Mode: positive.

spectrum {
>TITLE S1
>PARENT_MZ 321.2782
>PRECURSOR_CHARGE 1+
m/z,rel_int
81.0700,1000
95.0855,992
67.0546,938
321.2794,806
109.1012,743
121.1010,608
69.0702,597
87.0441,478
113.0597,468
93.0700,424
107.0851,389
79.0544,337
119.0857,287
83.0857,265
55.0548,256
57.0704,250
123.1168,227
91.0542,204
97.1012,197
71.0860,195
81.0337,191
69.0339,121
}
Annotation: Assigned ions: 95.0855 C7H11+, 81.0700 C6H9+, 67.0546 C5H7+. The ion is C21H37O2+. Estimated probability 1.00. It comes off at 305 s.

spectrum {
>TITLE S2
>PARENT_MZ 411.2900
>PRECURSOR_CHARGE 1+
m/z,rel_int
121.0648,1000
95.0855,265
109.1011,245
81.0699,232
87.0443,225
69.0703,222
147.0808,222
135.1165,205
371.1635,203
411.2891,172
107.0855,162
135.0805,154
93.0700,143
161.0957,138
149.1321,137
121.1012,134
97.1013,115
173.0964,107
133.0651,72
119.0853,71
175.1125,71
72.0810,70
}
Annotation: Fragment formulas: 121.0648 C8H9O+, 95.0855 C7H11+. The ion is C27H39O3+. Class: Steroids and steroid derivatives. Estimated probability 1.00. It comes off at 291 s.

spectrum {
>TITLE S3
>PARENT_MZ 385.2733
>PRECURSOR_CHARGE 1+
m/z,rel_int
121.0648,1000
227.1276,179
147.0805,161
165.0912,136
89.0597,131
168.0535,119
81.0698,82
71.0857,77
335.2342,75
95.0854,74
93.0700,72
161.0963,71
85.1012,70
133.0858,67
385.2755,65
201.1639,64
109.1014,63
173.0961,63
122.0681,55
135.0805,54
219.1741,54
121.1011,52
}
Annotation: The ion is C25H37O3+. Possibly formed in the source. Estimated probability 1.00. It comes off at 302 s.

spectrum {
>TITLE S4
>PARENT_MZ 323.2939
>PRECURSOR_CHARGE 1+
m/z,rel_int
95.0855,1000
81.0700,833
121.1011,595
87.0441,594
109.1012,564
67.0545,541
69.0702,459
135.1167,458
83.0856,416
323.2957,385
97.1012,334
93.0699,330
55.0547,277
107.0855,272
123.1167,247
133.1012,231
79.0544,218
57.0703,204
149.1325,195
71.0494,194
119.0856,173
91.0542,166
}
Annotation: The ion is C21H39O2+. Class: Fatty Acyls. Estimated probability 1.00. It comes off at 297 s.

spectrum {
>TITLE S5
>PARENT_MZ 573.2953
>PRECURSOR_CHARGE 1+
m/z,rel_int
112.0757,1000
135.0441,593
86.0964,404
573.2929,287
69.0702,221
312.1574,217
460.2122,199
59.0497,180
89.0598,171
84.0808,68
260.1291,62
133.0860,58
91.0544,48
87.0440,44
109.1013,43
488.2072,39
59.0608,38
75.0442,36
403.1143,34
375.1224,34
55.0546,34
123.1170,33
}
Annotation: Main product ions: 135.0441 C8H7O2+, 112.0757 C6H10NO+. Likely formula C34H40N2O6 ([M+H]+, ion C34H41N2O6+). Class: Benzodioxoles. Estimated probability 0.95. It comes off at 274 s.
Ranked candidates for C34H40N2O6 [M+H]+: O=C(C1C=CC(c2ccc3c(c2)OCO3)C(C(=O)N2CCCCC2)C1CCc1ccc2c(c1)OCO2)N1CCCCC1: 0.30; O=C(C=CC1C(CCc2ccc3c(c2)OCO3)C(C(=O)N2CCCCC2)C1c1ccc2c(c1)OCO2)N1CCCCC1: 0.11; none of these: 0.59

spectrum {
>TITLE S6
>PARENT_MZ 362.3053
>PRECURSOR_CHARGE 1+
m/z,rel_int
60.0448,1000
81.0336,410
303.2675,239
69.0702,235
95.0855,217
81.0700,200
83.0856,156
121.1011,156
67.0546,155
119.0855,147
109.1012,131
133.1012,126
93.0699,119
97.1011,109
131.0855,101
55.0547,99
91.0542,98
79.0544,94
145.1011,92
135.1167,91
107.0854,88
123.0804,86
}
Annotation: Peaks explained: 303.2675 C21H35O+, 81.0336 C5H5O+, 69.0702 C5H9+, 60.0448 C2H6NO+. The ion is C23H40NO2+. Estimated probability 0.93. It comes off at 295 s.

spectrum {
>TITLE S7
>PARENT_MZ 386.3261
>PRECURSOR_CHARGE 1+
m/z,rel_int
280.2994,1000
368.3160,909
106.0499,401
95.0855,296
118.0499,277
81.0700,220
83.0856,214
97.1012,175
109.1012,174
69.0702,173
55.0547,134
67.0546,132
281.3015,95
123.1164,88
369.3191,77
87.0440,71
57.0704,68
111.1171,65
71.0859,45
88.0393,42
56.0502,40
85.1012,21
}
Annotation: Main product ions: 368.3160 C22H42NO3+, 280.2994 C19H38N+, 118.0499 C4H8NO3+, 106.0499 C3H8NO3+, 95.0855 C7H11+, 81.0700 C6H9+. The ion is C22H44NO4+. Estimated probability 1.00. It comes off at 294 s.

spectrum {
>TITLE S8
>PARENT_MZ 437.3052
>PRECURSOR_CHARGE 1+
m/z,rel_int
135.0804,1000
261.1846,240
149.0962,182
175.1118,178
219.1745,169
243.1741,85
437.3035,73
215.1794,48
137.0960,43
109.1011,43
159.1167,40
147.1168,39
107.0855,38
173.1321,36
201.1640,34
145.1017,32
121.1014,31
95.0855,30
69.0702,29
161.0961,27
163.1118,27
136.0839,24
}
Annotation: The ion is C29H41O3+. Estimated probability 0.97. It comes off at 290 s.

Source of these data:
Source given for the study: environmental samples
Acquired on: Q Exactive
Study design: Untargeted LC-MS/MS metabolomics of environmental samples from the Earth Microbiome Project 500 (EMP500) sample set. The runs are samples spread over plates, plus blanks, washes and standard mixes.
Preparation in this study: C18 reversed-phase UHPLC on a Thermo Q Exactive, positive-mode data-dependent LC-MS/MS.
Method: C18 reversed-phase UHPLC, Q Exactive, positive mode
Dataset: EMP 500 Metabolomics
Repository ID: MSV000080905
